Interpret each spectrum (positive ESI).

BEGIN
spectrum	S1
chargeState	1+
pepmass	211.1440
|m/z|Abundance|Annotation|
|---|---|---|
|86.0969|3052|C5H12N+|
|91.0546|427|C7H7+|
|98.0603|724|C5H8NO+|
|105.0339|186|C7H5O+|
|142.0613|1243||
|172.9239|226||
|182.9077|676||
|183.1494|829|C10H19N2O+ (CO lost)|
|200.9184|2343||
|211.1440|10000|C11H19N2O2+ precursor|
END
Likely formula C11H18N2O2 ([M+H]+, ion C11H19N2O2+). Class: Carboxylic acids and derivatives. (p = 0.97). It comes off at 162 s.
Possible structures for C11H18N2O2 [M+H]+ (probability): Cyclo(proline-leucine), CC(C)CC1NC(=O)C2CCCN2C1=O 19% | CCCCC1NC(=O)C2CCCN2C1=O 4% | none of these 77%

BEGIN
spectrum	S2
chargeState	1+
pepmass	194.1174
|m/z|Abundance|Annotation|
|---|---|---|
|82.9338|516||
|94.0656|1611|C6H8N+|
|130.0646|789|C9H8N+ (C2H8O2 lost)|
|135.0439|3105|C8H7O2+ (C3H9N lost)|
|141.9703|2769||
|142.9789|504||
|148.0756|4053|C9H10NO+ (C2H6O lost)|
|170.9730|3953||
|176.0708|1210||
|194.1174|10000|C11H16NO2+ precursor|
END
Likely formula C11H15NO2 ([M+H]+, ion C11H16NO2+). Class: Benzene and substituted derivatives. (p = 0.96). It comes off at 167 s.
Possible structures for C11H15NO2 [M+H]+ (probability): Ethyl 2-(ethylamino)benzoate, CCNc1ccccc1C(=O)OCC 32% | none of these 68%

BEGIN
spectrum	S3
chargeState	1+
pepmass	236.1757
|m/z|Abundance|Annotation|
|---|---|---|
|159.0649|398||
|177.1385|6182|C11H17N2+ (C2H5NO lost)|
|194.1651|1128|C11H20N3+ (C2H2O lost)|
|236.1756|10000|C13H22N3O+ precursor|
END
Ion formula C13H22N3O+; adduct and structure open. (p = 0.91). It comes off at 168 s.

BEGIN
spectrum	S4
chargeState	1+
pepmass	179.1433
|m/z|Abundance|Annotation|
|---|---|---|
|81.0704|1833|C6H9+ (C6H10O lost)|
|95.0861|2291|C7H11+ (C5H8O lost)|
|105.0701|2463|C8H9+ (C4H10O lost)|
|119.0856|2932|C9H11+ (C3H8O lost)|
|121.1015|2257|C9H13+ (C3H6O lost)|
|133.1013|2397|C10H13+ (C2H6O lost)|
|135.1167|2947|C10H15+ (C2H4O lost)|
|155.9754|2175||
|161.1324|9468|C12H17+ (H2O lost)|
|179.1428|10000|C12H19O+ precursor|
END
Ion formula C12H19O+; adduct and structure open. (p = 1.00). It comes off at 177 s.

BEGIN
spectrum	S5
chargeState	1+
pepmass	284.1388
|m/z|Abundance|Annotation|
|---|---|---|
|130.0651|10000|C9H8N+|
|132.0809|374||
|152.0568|277||
|170.0598|1012|C11H8NO+|
|192.9639|355||
|284.1384|1292|C16H18N3O2+ precursor|
END
cyclo(L-Trp-L-Pro), O=C1NC(Cc2c[nH]c3ccccc23)C(=O)N2CCCC12 or a close isomer (C16H17N3O2, [M+H]+). Class: Carboxylic acids and derivatives. (p = 0.97). It comes off at 177 s.
Possible structures for C16H17N3O2 [M+H]+ (probability): cyclo(L-Trp-L-Pro), O=C1NC(Cc2c[nH]c3ccccc23)C(=O)N2CCCC12 97% | none of these 3%

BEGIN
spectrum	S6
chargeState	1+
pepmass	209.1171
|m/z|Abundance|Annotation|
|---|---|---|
|83.0861|3579|C6H11+|
|97.1015|3582|C7H13+|
|107.0857|3025|C8H11+|
|111.0079|6221|C5H3O3+ (C7H14 lost)|
|121.1015|2896|C9H13+ (C3H4O3 lost)|
|125.0962|2408|C8H13O+ (C4H4O2 lost)|
|127.0389|5615|C6H7O3+ (C6H10 lost)|
|139.0388|10000|C7H7O3+ (C5H10 lost)|
|167.1066|7183|C10H15O2+ (C2H2O lost)|
|209.1140|4080||
END
Ion formula C12H17O3+; adduct and structure open. (p = 1.00). It comes off at 183 s.

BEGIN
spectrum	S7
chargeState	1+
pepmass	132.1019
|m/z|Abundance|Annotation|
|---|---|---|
|86.0969|10000|C5H12N+ (CH2O2 lost)|
|89.0024|500||
|90.9037|2620||
|90.9481|592||
|99.0037|1021||
|108.9140|302||
|113.9638|1886||
|121.9662|965||
|122.0195|2720||
|132.1019|497|C6H14NO2+ precursor|
END
Likely formula C6H13NO2 ([M+H]+, ion C6H14NO2+). Class: Carboxylic acids and derivatives. (p = 0.97). It comes off at 186 s.
Possible structures for C6H13NO2 [M+H]+ (probability): Leucine, CC(C)CC(N)C(=O)O 27% | Isoleucine, CCC(C)C(N)C(=O)O 10% | none of these 63%

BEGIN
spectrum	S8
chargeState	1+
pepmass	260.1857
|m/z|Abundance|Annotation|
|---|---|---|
|99.0445|832|C5H7O2+|
|101.0601|684|C5H9O2+|
|129.0548|889|C6H9O3+|
|147.1169|1666|C11H15+|
|161.1324|837|C12H17+ (CH9NO4 lost)|
|165.1273|1522|C11H17O+ (C2H9NO3 lost)|
|179.1429|1403|C12H19O+ (CH7NO3 lost)|
|189.1276|851|C13H17O+ (H9NO3 lost)|
|207.1378|4370|C13H19O2+ (2 H2O + NH3 lost)|
|225.1483|10000|C13H21O3+ (H2O + NH3 lost)|
END
Likely formula C13H22O4 ([M+NH4]+, ion C13H26NO4+). (p = 0.95). It comes off at 193 s.

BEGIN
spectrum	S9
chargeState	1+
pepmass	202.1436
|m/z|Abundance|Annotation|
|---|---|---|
|83.0496|1002|C5H7O+|
|86.0969|10000|C5H12N+|
|132.1019|6826|C6H14NO2+ (C4H6O lost)|
|156.1384|677|C9H18NO+ (CH2O2 lost)|
|196.9401|337||
END
Likely formula C10H19NO3 ([M+H]+, ion C10H20NO3+). Class: Carboxylic acids and derivatives. (p = 0.99). It comes off at 194 s.

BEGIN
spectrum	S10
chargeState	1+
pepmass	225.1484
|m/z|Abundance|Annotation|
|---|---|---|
|99.0445|3954|C5H7O2+|
|101.0599|3514|C5H9O2+|
|105.0703|2654|C8H9+|
|111.0806|4411|C7H11O+|
|123.1169|3699|C9H15+|
|147.1168|10000|C11H15+ (C2H6O3 lost)|
|161.1320|2541|C12H17+ (CH2O2 + H2O lost)|
|165.1274|4337|C11H17O+ (C2H4O2 lost)|
|179.1427|4454|C12H19O+ (CH2O2 lost)|
|207.1380|5879|C13H19O2+ (H2O lost)|
END
Level 4: C13H21O3+. It comes off at 198 s.

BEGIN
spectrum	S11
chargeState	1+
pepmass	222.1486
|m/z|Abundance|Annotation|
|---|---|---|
|82.0657|2177|C5H8N+|
|94.0656|881|C6H8N+|
|105.0338|366||
|110.0603|2482|C6H8NO+|
|113.0599|994|C6H9O2+|
|120.0810|10000|C8H10N+|
|138.0549|6094|C7H8NO2+ (C6H12 lost)|
|148.1118|3035|C10H14N+ (C3H6O2 lost)|
|176.1074|583|C11H14NO+ (C2H6O lost)|
|194.1176|5610|C11H16NO2+ (C2H4 lost)|
END
Ion formula C13H20NO2+; adduct and structure open. (p = 0.99). It comes off at 199 s.

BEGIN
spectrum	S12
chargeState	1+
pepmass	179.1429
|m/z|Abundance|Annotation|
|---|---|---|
|81.0704|1403|C6H9+ (C6H10O lost)|
|95.0859|2031|C7H11+ (C5H8O lost)|
|105.0702|2255|C8H9+ (C4H10O lost)|
|107.0859|1525|C8H11+ (C4H8O lost)|
|119.0857|2993|C9H11+ (C3H8O lost)|
|121.1013|2339|C9H13+ (C3H6O lost)|
|133.1012|2605|C10H13+ (C2H6O lost)|
|135.1168|3237|C10H15+ (C2H4O lost)|
|161.1324|10000|C12H17+ (H2O lost)|
|179.1429|9194|C12H19O+ precursor|
END
Ion formula C12H19O+; adduct and structure open. (p = 1.00) May be an in-source fragment of S10. It comes off at 201 s.

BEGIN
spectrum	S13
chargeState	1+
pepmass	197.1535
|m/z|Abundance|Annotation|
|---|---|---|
|81.0704|1741|C6H9+|
|95.0859|2267|C7H11+|
|105.0702|1307|C8H9+ (C4H12O2 lost)|
|119.0857|2034|C9H11+ (C3H10O2 lost)|
|121.1013|1532|C9H13+ (C3H8O2 lost)|
|133.1012|1538|C10H13+ (C2H8O2 lost)|
|135.1168|2318|C10H15+ (C2H6O2 lost)|
|137.1324|3254|C10H17+ (C2H4O2 lost)|
|161.1324|10000|C12H17+ (2 H2O lost)|
|179.1429|6685|C12H19O+ (H2O lost)|
END
Level 3: related to the [M+H-H2O]+ ion of 10-Hydroxydecanoic acid, O=C(O)CCCCCCCCCO, with +C2H2 (+26.0157 Da). Ion formula C12H21O2+. Most simply C2H2 more (two carbons and a double bond), position undetermined. Treat the relationship as a lead only. It comes off at 203 s.

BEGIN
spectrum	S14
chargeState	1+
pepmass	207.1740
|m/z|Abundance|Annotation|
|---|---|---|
|109.1016|304|C8H13+ (C6H10O lost)|
|111.1171|1210|C8H15+ (C6H8O lost)|
|119.0856|518|C9H11+ (C5H12O lost)|
|123.0804|667|C8H11O+ (C6H12 lost)|
|133.1009|681|C10H13+ (C4H10O lost)|
|137.0963|677|C9H13O+ (C5H10 lost)|
|147.1165|515|C11H15+ (C3H8O lost)|
|155.9769|626||
|189.1643|1560|C14H21+ (H2O lost)|
|207.1742|10000|C14H23O+ precursor|
END
Likely formula C14H22O ([M+H]+, ion C14H23O+). (p = 0.74). It comes off at 205 s.

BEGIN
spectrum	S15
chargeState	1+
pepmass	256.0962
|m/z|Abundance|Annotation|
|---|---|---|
|165.0695|477|C13H9+ (C2H5NO3 lost)|
|182.0964|6475|C13H12N+ (C2H2O3 lost)|
|204.9332|299||
|210.0913|3547|C14H12NO+ (CH2O2 lost)|
|228.1017|10000|C14H14NO2+ (CO lost)|
|232.9281|392||
END
Likely formula C15H13NO3 ([M+H]+, ion C15H14NO3+). (p = 0.80). It comes off at 205 s.
Possible structures for C15H13NO3 [M+H]+ (probability): O=Cc1ccc2n1C(Cc1ccccc1)C(=O)OC2 31% | none of these 69%

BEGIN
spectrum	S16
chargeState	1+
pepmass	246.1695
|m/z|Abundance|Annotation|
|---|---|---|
|86.0969|10000|C5H12N+|
|132.1019|3794|C6H14NO2+|
|200.1643|3713|C11H22NO2+ (CH2O2 lost)|
END
Ion formula C12H24NO4+; adduct and structure open. Class: Carboxylic acids and derivatives. (p = 1.00). It comes off at 207 s.

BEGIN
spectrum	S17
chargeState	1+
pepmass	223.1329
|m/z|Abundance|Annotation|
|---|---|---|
|93.0704|2065|C7H9+|
|97.1017|2251|C7H13+|
|111.0079|3396|C5H3O3+|
|121.1012|2371|C9H13+|
|127.0390|2009|C6H7O3+ (C7H12 lost)|
|135.1169|1998|C10H15+ (C3H4O3 lost)|
|139.0388|10000|C7H7O3+ (C6H12 lost)|
|149.0233|9741||
|181.1220|3230|C11H17O2+ (C2H2O lost)|
|223.1325|2827|C13H19O3+ precursor|
END
Ion formula C13H19O3+; adduct and structure open. (p = 0.92). It comes off at 208 s.

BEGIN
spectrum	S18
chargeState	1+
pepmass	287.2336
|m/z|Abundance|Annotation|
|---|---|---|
|86.0970|10000|C5H12N+|
|111.1169|454|C8H15+|
|142.8646|351||
|174.1487|7622|C9H20NO2+|
|180.2276|456||
|184.1330|992|C10H18NO2+|
|185.1646|1842|C10H21N2O+|
|188.1642|2332|C10H22NO2+ (C5H9NO lost)|
|241.0973|870||
|243.2682|368||
END
Likely formula C15H30N2O3 ([M+H]+, ion C15H31N2O3+). Class: Carboxylic acids and derivatives. (p = 0.97). It comes off at 211 s.

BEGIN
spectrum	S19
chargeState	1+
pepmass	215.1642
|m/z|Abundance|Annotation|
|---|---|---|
|81.0705|4011|C6H9+|
|85.0653|3062|C5H9O+|
|95.0859|7266|C7H11+|
|99.0809|2639|C6H11O+|
|105.0702|2583|C8H9+|
|119.0856|2783|C9H11+ (C3H12O3 lost)|
|133.1012|2244|C10H13+ (C2H10O3 lost)|
|158.9278|2079||
|161.1325|10000|C12H17+ (3 H2O lost)|
|179.1431|4656|C12H19O+ (2 H2O lost)|
END
Level 3: related to the [M+H]+ ion of 10-Hydroxydecanoic acid, O=C(O)CCCCCCCCCO, with +C2H2 (+26.0157 Da). That gives C12H22O3 ([M+H]+). Probably C2H2 more (two carbons and a double bond); the site is not known. The scaffold is a hypothesis. It comes off at 213 s.

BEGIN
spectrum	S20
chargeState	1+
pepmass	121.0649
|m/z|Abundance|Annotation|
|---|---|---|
|83.0026|290||
|86.0042|359||
|91.0547|2722|C7H7+ (CH2O lost)|
|93.0703|10000|C7H9+ (CO lost)|
|95.0497|519|C6H7O+ (C2H2 lost)|
|97.9598|339||
|105.0702|629||
|115.9704|2330||
|121.0647|6050|C8H9O+ precursor|
END
Ion formula C8H9O+; adduct and structure open. Class: Benzene and substituted derivatives. (p = 1.00). It comes off at 224 s.

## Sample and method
Organism: Streptomyces albus
Mass spectrometer: Q Exactive
Preparation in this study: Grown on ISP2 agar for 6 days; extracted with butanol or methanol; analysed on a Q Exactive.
Medium: ISP2 agar
Time: 6 days
Strain: ATCC 21838
Data set: Streptomyces albus ATCC 21838
Accession: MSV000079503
